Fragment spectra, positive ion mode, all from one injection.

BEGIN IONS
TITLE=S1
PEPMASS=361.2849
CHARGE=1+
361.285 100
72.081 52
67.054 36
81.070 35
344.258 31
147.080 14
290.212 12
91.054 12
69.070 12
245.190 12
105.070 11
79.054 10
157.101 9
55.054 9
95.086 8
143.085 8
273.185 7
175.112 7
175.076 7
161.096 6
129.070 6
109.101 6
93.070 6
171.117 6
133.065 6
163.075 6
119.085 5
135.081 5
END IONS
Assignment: Ion formula probably C22H37N2O2+. (p = 0.52). Observed at 332 s.

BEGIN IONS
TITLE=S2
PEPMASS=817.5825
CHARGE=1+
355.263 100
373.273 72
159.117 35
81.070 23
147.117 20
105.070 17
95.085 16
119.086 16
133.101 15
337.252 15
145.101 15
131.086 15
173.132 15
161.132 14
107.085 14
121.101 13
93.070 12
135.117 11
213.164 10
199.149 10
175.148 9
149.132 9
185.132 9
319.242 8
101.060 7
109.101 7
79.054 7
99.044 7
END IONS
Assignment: Fragment formulas: 373.273 C24H37O3+, 355.263 C24H35O2+. Ion formula C48H81O10+; adduct and structure open. Class: Steroids and steroid derivatives. (p = 1.00). Observed at 335 s.
Structure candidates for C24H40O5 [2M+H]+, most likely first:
Muricholic acid, CC(CCC(=O)O)C1CCC2C3C(O)C(O)C4CC(O)CCC4(C)C3CCC12C 0.30
3a,4b,7a-trihydroxy-5b-cholanoic acid, CC(CCC(=O)O)C1CCC2C3C(O)CC4C(O)C(O)CCC4(C)C3CCC12C 0.03
other 0.67

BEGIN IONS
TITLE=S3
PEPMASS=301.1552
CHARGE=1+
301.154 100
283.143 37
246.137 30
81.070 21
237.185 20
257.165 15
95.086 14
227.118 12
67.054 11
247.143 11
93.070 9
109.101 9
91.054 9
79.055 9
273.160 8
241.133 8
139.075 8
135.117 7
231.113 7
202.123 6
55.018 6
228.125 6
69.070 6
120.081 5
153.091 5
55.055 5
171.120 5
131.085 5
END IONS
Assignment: Assigned ions: 283.143 C17H19N2O2+, 257.165 C16H21N2O+, 95.086 C7H11+, 81.070 C6H9+. Ion C17H21N2O3+, likely [M+H]+ of C17H20N2O3; structure open. (p = 0.75). Observed at 335 s.
Structure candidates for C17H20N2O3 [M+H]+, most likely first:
C=CC1=C(C)C(=O)NC1=CC1=NC(C)C(CCC(=O)O)=C1C 0.17
C=CC1=C(C)C(=Cc2[nH]c(C)c(CCC(=O)O)c2C)NC1=O 0.06
other 0.77

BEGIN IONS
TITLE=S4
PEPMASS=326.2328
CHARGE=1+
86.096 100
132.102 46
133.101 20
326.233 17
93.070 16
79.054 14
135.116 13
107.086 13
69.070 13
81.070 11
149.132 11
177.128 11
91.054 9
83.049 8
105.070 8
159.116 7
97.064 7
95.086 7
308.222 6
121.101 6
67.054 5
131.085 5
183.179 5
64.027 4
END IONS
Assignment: Ion formula C18H32NO4+; adduct and structure open. Class: Carboxylic acids and derivatives. (p = 1.00). Observed at 339 s.
Structure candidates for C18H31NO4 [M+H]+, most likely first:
N-<9,10-dihydrojasmonoyl>-(S)-isoleucine, CCCCCC1C(=O)CCC1CC(=O)NC(C(=O)O)C(C)CC 0.21
other 0.79

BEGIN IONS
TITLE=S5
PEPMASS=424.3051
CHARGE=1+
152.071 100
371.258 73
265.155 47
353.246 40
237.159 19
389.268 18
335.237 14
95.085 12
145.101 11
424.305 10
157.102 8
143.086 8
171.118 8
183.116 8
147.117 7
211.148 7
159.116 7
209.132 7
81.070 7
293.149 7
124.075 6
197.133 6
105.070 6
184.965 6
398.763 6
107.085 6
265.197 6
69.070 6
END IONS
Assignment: Fragments: 389.268 C24H37O4+, 371.258 C24H35O3+, 335.237 C24H31O+, 152.071 C8H10NO2+, 145.101 C11H13+, 95.085 C7H11+. Ion formula C24H42NO5+; adduct and structure open. Class: Steroids and steroid derivatives. (p = 0.98). Observed at 340 s.

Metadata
Sample origin: Mus musculus
MS platform: Q Exactive
Method: Q Exactive
Material: feces
Strain: C57BL/6J
Project: Hyperglycemic Gut Antibiotic Resilience
Accession: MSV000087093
